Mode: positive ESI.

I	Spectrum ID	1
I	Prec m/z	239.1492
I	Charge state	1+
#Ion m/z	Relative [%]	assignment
75.0444	23	C3H7O2+
83.0130	12	C4H3O2+
89.0599	60	C4H9O2+
101.0235	11	C4H5O3+
115.0391	100	C5H7O3+
129.0547	13	C6H9O3+
133.0861	26	C6H13O3+
175.0606	7
221.0948	3
Assignment: Ion C10H23O6+, likely [M+H]+ of C10H22O6; structure open. It comes off at 1.1 min.

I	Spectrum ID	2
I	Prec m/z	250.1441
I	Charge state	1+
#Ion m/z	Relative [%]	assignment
83.0858	1	C6H11+
91.0545	2	C7H7+
97.0649	1	C6H9O+
98.0601	1	C5H8NO+
100.1122	13	C6H14N+
111.0443	1	C6H7O2+
113.0600	1	C6H9O2+
126.0551	1	C6H8NO2+
141.0550	1	C7H9O3+
176.1073	2	C11H14NO+ (loss of C3H6O2)
188.1066	2	C12H14NO+ (loss of C2H6O2)
190.0865	1	C11H12NO2+ (loss of C3H8O)
190.1231	1	C12H16NO+ (loss of C2H4O2)
204.1022	4	C12H14NO2+ (loss of C2H6O)
204.1391	1	C13H18NO+ (loss of CH2O2)
206.1174	3	C12H16NO2+ (loss of C2H4O)
214.1232	1	C14H16NO+ (loss of 2 H2O)
222.0188	1
232.0966	5
232.1160	1
232.1340	3	C14H18NO2+ (loss of H2O)
250.1443	100	C14H20NO3+ (precursor)
Assignment: Ion formula C14H20NO3+; adduct and structure open. It comes off at 1.1 min.

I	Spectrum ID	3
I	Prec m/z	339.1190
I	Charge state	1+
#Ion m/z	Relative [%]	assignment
100.0758	8	C5H10NO+
111.0440	7	C6H7O2+
138.0553	8	C7H8NO2+
152.0710	9	C8H10NO2+
159.0807	7	C11H11O+
162.0917	7	C10H12NO+
232.0977	14	C13H14NO3+
247.1075	9	C13H15N2O3+ (loss of C2H4O4)
261.0878	7	C13H13N2O4+ (loss of C2H6O3)
275.1030	22	C14H15N2O4+ (loss of CH2O2 + H2O)
276.0869	10	C14H14NO5+ (loss of CH5NO2)
277.1184	15	C14H17N2O4+ (loss of CH2O3)
279.0985	12	C13H15N2O5+ (loss of C2H4O2)
293.1131	23	C14H17N2O5+ (loss of CH2O2)
303.0977	19	C15H15N2O5+ (loss of 2 H2O)
303.1327	13
304.0827	9	C15H14NO6+ (loss of H2O + NH3)
321.1088	76	C15H17N2O6+ (loss of H2O)
321.1454	48
322.0944	20
322.1324	19
339.1190	100	C15H19N2O7+ (precursor)
Assignment: Ion formula C15H19N2O7+; adduct and structure open. It comes off at 1.2 min.

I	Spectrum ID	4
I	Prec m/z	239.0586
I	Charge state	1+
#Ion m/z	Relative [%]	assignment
75.0444	21	C3H7O2+
83.0130	12	C4H3O2+
89.0599	12	C4H9O2+
101.0235	11	C4H5O3+
115.0391	100	C5H7O3+
129.0547	13	C6H9O3+
133.0861	5	C6H13O3+
175.0604	6	C7H11O5+ (loss of CH4OS)
Assignment: Tentative composition C8H15O6S+. It comes off at 1.2 min.

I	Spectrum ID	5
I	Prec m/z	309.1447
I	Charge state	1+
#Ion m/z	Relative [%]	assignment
99.0443	2	C5H7O2+
124.1122	18	C8H14N+
144.0655	6	C6H10NO3+
147.0812	2	C10H11O+
184.1334	3	C10H18NO2+
219.1141	2	C12H15N2O2+ (loss of C3H6O3)
245.0925	2	C13H13N2O3+ (loss of C2H8O2)
246.0759	3	C13H12NO4+ (loss of C2H9NO)
247.1082	2	C13H15N2O3+ (loss of C2H6O2)
247.1458	2
263.1037	6	C13H15N2O4+ (loss of C2H6O)
263.1384	3	C14H19N2O3+ (loss of CH2O2)
264.1081	2
265.1187	2	C13H17N2O4+ (loss of C2H4O)
273.0873	10
273.1223	3
291.0981	25
291.1344	29	C15H19N2O4+ (loss of H2O)
291.1718	2
292.0831	3
292.1211	3
309.1465	100	C15H21N2O5+ (precursor)
Assignment: Ion formula C15H21N2O5+; adduct and structure open. It comes off at 1.3 min.

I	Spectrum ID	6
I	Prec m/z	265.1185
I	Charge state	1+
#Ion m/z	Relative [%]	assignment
95.0491	1	C6H7O+
107.0855	1	C8H11+
125.0599	1	C7H9O2+
126.0549	2	C6H8NO2+
144.0655	1	C6H10NO3+
145.0686	2
145.1012	1	C11H13+
151.0757	1	C9H11O2+
159.1169	1	C12H15+
170.0816	2	C8H12NO3+ (loss of C5H5NO)
201.1026	1	C12H13N2O+ (loss of CH2O2 + H2O)
203.1186	2	C12H15N2O+ (loss of CH2O3)
204.1023	2	C12H14NO2+ (loss of CH3NO2)
219.1163	4
221.1282	3	C12H17N2O2+ (loss of CO2)
229.0991	3
230.0820	1	C13H12NO3+ (loss of H2O + NH3)
237.1243	1	C12H17N2O3+ (loss of CO)
247.1082	28	C13H15N2O3+ (loss of H2O)
247.1442	8
248.0922	2	C13H14NO4+ (loss of NH3)
265.1198	100	C13H17N2O4+ (precursor)
Assignment: Ion formula C13H17N2O4+; adduct and structure open. It comes off at 1.3 min.

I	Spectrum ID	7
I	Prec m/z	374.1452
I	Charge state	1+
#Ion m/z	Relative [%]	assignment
100.0759	42
203.0706	20	C12H11O3+
213.0910	18	C14H13O2+
229.0864	27	C14H13O3+
231.1022	20	C14H15O3+
233.0817	27	C13H13O4+
247.0606	19	C13H11O5+
247.0976	33	C14H15O4+
257.0821	21	C15H13O4+
265.1090	18
275.0918	49	C15H15O5+ (loss of CH9NO4)
293.0663	32	C14H13O7+ (loss of C2H11NO2)
293.1027	49	C15H17O6+ (loss of CH7NO3)
303.0867	32	C16H15O6+ (loss of H9NO3)
311.0765	28	C14H15O8+ (loss of C2H9NO)
321.0610	25
321.0981	85	C16H17O7+ (loss of 2 H2O + NH3)
321.1327	18
339.0714	59
339.1086	100	C16H19O8+ (loss of H2O + NH3)
357.0768	34
357.1203	37
Assignment: Ion formula C16H24NO9+; adduct and structure open. It comes off at 1.3 min.

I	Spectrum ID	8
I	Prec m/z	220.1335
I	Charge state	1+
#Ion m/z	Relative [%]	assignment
83.0493	1	C5H7O+
84.0447	2	C4H6NO+
86.0602	3	C4H8NO+
90.0551	5	C3H8NO2+
91.0543	1	C7H7+
99.0442	1	C5H7O2+
110.0601	1	C6H8NO+
111.0443	2	C6H7O2+
114.0551	1	C5H8NO2+
116.0343	1
124.0758	1	C7H10NO+ (loss of C6H8O)
126.0552	3	C6H8NO2+ (loss of C7H10)
128.0707	2	C6H10NO2+ (loss of C7H8)
142.0863	1	C7H12NO2+ (loss of C6H6)
170.0812	2
174.0909	2	C11H12NO+ (loss of C2H6O)
174.1281	2	C12H16N+ (loss of CH2O2)
184.0977	2
202.0862	1
202.1069	2
202.1230	4	C13H16NO+ (loss of H2O)
220.1335	100	C13H18NO2+ (precursor)
Assignment: Ion formula C13H18NO2+; adduct and structure open. It comes off at 1.4 min.

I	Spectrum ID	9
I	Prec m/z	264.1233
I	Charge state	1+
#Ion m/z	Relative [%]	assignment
86.0602	2	C4H8NO+
95.0494	1	C6H7O+
100.0757	2	C5H10NO+
101.0598	2	C5H9O2+
111.0445	1	C6H7O2+
112.0759	2	C6H10NO+
113.0599	1	C6H9O2+
114.0550	2	C5H8NO2+
160.1125	1	C11H14N+
176.1062	1
190.0867	2	C11H12NO2+ (loss of C3H6O2)
190.1236	1	C12H16NO+ (loss of C2H2O3)
200.1073	2	C13H14NO+ (loss of CH2O2 + H2O)
202.1232	2	C13H16NO+ (loss of CH2O3)
204.1024	2	C12H14NO2+ (loss of C2H4O2)
218.1176	5	C13H16NO2+ (loss of CH2O2)
220.1331	3	C13H18NO2+ (loss of CO2)
228.1025	1	C14H14NO2+ (loss of 2 H2O)
246.1121	15	C14H16NO3+ (loss of H2O)
246.1503	3
246.9624	1
264.1238	100	C14H18NO4+ (precursor)
Assignment: Ion formula C14H18NO4+; adduct and structure open. It comes off at 1.6 min.

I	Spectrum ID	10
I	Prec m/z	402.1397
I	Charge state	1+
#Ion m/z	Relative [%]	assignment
100.0759	81
213.0905	21	C14H13O2+
229.0861	18	C14H13O3+
231.1021	20	C14H15O3+
233.0811	17	C13H13O4+
257.0819	19	C15H13O4+
259.0962	19	C15H15O4+
261.0764	15	C14H13O5+
275.0914	31	C15H15O5+
285.0762	16	C16H13O5+
303.0873	52	C16H15O6+ (loss of CH9NO4)
303.1238	26
321.0617	16	C15H13O8+ (loss of C2H11NO2)
321.0975	57	C16H17O7+ (loss of CH7NO3)
331.0811	38	C17H15O7+ (loss of H9NO3)
331.1179	25
339.1085	33	C16H19O8+ (loss of CH5NO2)
349.0922	74	C17H17O8+ (loss of 2 H2O + NH3)
349.1293	35
367.1023	100	C17H19O9+ (loss of H2O + NH3)
367.1395	17
385.1151	43
Assignment: Ion formula C17H24NO10+; adduct and structure open. It comes off at 1.6 min.

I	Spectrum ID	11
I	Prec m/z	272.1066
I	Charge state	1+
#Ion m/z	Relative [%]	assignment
87.0443	8	C4H7O2+
100.0758	3	C5H10NO+
109.0761	19	C6H9N2+
122.0713	5	C6H8N3+
123.0794	3
127.0325	4	C5H7N2S+
129.0479	5	C5H9N2S+
141.0482	9	C6H9N2S+
142.0564	9
153.0485	2	C7H9N2S+
164.0819	2
170.0747	16	C7H12N3S+
181.0432	12	C8H9N2OS+ (loss of C3H9NO2)
182.0929	15	C8H12N3O2+ (loss of C3H6OS)
192.0772	7	C9H10N3O2+ (loss of C2H8OS)
212.0853	14	C9H14N3OS+ (loss of C2H4O2)
213.0694	30	C9H13N2O2S+ (loss of C2H5NO)
224.1035	4	C10H14N3O3+ (loss of CH4S)
230.0961	42	C9H16N3O2S+ (loss of C2H2O)
240.0802	6	C10H14N3O2S+ (loss of CH4O)
254.1036	2
272.1067	100	C11H18N3O3S+ (precursor)
Assignment: Ion C11H18N3O3S+, likely [M+H]+ of C11H17N3O3S; structure open. Class: Carboxylic acids and derivatives. It comes off at 1.7 min.
Structure candidates for C11H17N3O3S [M+H]+, most likely first: COC(=O)C(Cc1c(SC)ncn1C)NC(C)=O (in silico), p=0.11 | something else, p=0.89

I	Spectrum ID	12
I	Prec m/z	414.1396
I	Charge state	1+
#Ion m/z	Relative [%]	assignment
100.0758	42
143.0705	19	C7H11O3+
236.1134	19	C9H18NO6+
254.1239	42
269.0808	18	C16H13O4+
271.0971	17	C16H15O4+
287.0929	21
297.1128	17
305.1034	16	C16H17O6+
315.0869	31	C17H15O6+ (loss of CH9NO4)
315.1237	21
333.0987	48
343.0851	22
343.1175	20
351.1108	33
361.0901	53
361.1357	28
378.1187	19	C18H20NO8+ (loss of 2 H2O)
379.1026	100	C18H19O9+ (loss of H2O + NH3)
396.1308	26
397.1154	65
414.1400	20	C18H24NO10+ (precursor)
Assignment: Ion formula C18H24NO10+; adduct and structure open. It comes off at 1.8 min.

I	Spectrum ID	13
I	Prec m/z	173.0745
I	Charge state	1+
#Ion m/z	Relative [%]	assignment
117.0118	17	C3H5N2OS+ (loss of C4H8)
145.0432	61	C5H9N2OS+ (loss of C2H4)
173.0746	100	C7H13N2OS+ (precursor)
Assignment: Ion formula C7H13N2OS+; adduct and structure open. It comes off at 1.8 min.

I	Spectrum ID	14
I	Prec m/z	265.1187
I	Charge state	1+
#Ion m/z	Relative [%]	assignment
91.0543	1	C7H7+
107.0856	2	C8H11+
110.0602	1	C6H8NO+
145.1014	1	C11H13+
152.0702	1	C8H10NO2+
174.0792	2
175.0872	2	C10H11N2O+ (loss of C3H6O3)
201.1027	3	C12H13N2O+ (loss of CH2O2 + H2O)
203.1184	2	C12H15N2O+ (loss of CH2O3)
205.0980	2	C11H13N2O2+ (loss of C2H4O2)
219.1168	3
219.1497	2
220.0968	2	C12H14NO3+ (loss of CH3NO)
221.1288	2	C12H17N2O2+ (loss of CO2)
229.0983	7	C13H13N2O2+ (loss of 2 H2O)
229.1344	2
247.0693	2
247.1084	29	C13H15N2O3+ (loss of H2O)
247.1445	9
248.0927	2	C13H14NO4+ (loss of NH3)
248.1284	2
265.1197	100	C13H17N2O4+ (precursor)
Assignment: Ion formula C13H17N2O4+; adduct and structure open. It comes off at 1.8 min.

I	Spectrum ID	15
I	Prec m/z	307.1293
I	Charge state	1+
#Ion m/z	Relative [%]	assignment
83.0495	3	C5H7O+
95.0492	2	C6H7O+
109.0650	2	C7H9O+
110.0602	2	C6H8NO+
122.0603	1	C7H8NO+
123.0803	1	C8H11O+
140.0707	2	C7H10NO2+
145.1012	2	C11H13+
168.0656	2	C8H10NO3+
243.1129	3	C14H15N2O2+ (loss of CH2O2 + H2O)
245.1295	6	C14H17N2O2+ (loss of CH2O3)
247.1082	2	C13H15N2O3+ (loss of C2H4O2)
261.1233	4	C14H17N2O3+ (loss of CH2O2)
262.1065	2
263.1398	2	C14H19N2O3+ (loss of CO2)
271.1101	3
272.0880	2
289.0826	3
289.1188	20	C15H17N2O4+ (loss of H2O)
289.1529	3
290.1048	1
307.1300	100	C15H19N2O5+ (precursor)
Assignment: Ion formula C15H19N2O5+; adduct and structure open. It comes off at 1.8 min.

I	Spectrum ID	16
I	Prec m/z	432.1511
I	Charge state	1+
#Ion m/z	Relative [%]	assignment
100.0757	25
243.1012	19	C15H15O3+
245.0815	18
259.0970	22	C15H15O4+
287.0923	29	C16H15O5+
291.0874	22	C15H15O6+
305.0662	18	C15H13O7+
305.1030	30	C16H17O6+
315.0865	31	C17H15O6+
315.1234	25
333.0978	67	C17H17O7+ (loss of CH9NO4)
351.0710	24	C16H15O9+ (loss of C2H11NO2)
351.1081	70	C17H19O8+ (loss of CH7NO3)
361.0904	48
361.1310	28
369.1198	30
379.0648	24
379.1036	100	C18H19O9+ (loss of 2 H2O + NH3)
379.1411	22
397.0759	18
397.1149	75
415.1285	24
Assignment: Ion formula C18H26NO11+; adduct and structure open. It comes off at 1.8 min.

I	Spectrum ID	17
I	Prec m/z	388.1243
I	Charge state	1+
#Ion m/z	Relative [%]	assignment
173.0961	18	C12H13O+
217.0862	28	C13H13O3+
243.0656	17	C14H11O4+
243.1026	19	C15H15O3+
245.1188	20
261.0757	33	C14H13O5+
261.1118	23	C15H17O4+
263.0906	20
271.0969	30
279.0869	27	C14H15O6+
289.0717	41	C15H13O6+ (loss of CH9NO4)
289.1076	53
307.0821	74	C15H15O7+ (loss of CH7NO3)
307.1182	46
317.1027	48
325.0931	51	C15H17O8+ (loss of CH5NO2)
335.0766	53	C16H15O8+ (loss of 2 H2O + NH3)
335.1135	97
353.0874	100	C16H17O9+ (loss of H2O + NH3)
353.1247	77
371.0940	56
371.1413	33
Assignment: Ion C16H22NO10+, likely [M+NH4]+ of C16H18O10; structure open. It comes off at 1.9 min.

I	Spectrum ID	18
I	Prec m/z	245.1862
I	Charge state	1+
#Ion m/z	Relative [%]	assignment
83.0858	4	C6H11+
100.1122	82	C6H14N+
114.0915	9	C6H12NO+
117.1388	6	C6H17N2+
209.1652	19	C12H21N2O+ (loss of 2 H2O)
210.1490	4	C12H20NO2+ (loss of H2O + NH3)
227.1758	10	C12H23N2O2+ (loss of H2O)
228.1599	8	C12H22NO3+ (loss of NH3)
245.1865	100	C12H25N2O3+ (precursor)
Assignment: Ion C12H25N2O3+, likely [M+H]+ of C12H24N2O3; structure open. It comes off at 1.9 min.
Structure candidates for C12H24N2O3 [M+H]+, most likely first: 6-(6-aminohexylamino)-6-oxohexanoic acid, NCCCCCCNC(=O)CCCCC(=O)O (in silico), p=0.22 | something else, p=0.78

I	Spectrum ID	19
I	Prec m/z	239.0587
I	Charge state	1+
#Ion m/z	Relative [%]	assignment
75.0444	22	C3H7O2+
83.0130	13	C4H3O2+
89.0598	9	C4H9O2+
101.0234	11	C4H5O3+
115.0390	100	C5H7O3+
129.0547	14	C6H9O3+
133.0860	4
175.0603	6	C7H11O5+ (loss of CH4OS)
Assignment: Tentative composition C8H15O6S+. It comes off at 1.9 min.

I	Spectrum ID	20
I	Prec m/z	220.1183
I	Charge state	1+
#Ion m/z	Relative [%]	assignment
85.0649	7	C5H9O+
86.0602	20
90.0551	100	C3H8NO2+
95.0492	6	C6H7O+
98.0238	7	C4H4NO2+
103.0756	5	C5H11O2+
114.0552	12
116.0344	20	C4H6NO3+
124.0757	16	C7H10NO+ (loss of C2H8O4)
125.0595	5
142.0863	9	C7H12NO2+ (loss of C2H6O3)
160.0972	4	C7H14NO3+ (loss of C2H4O2)
166.0868	4	C9H12NO2+ (loss of 3 H2O)
167.0705	6
174.0910	7
174.1130	5	C8H16NO3+ (loss of CH2O2)
174.1283	8
184.0971	33	C9H14NO3+ (loss of 2 H2O)
185.0814	6
202.0869	10
202.1076	42	C9H16NO4+ (loss of H2O)
202.1236	15
Assignment: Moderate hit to pantothenic acid, CC(C)(CO)C(O)C(=O)NCCC(=O)O; C9H17NO5 as [M+H]+. The formula is firmer than the structure. Belongs to Organic oxygen compounds > Organooxygen compounds. It comes off at 2.0 min.

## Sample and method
Source given for the study: environmental samples
Mass spectrometer: Q Exactive
Study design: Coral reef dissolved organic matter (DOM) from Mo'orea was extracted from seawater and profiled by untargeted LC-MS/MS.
Method: Q Exactive LC-MS/MS, PPL extract
Material: seawater DOM (PPL extract)
Setting: coral reef, Mo'orea
Data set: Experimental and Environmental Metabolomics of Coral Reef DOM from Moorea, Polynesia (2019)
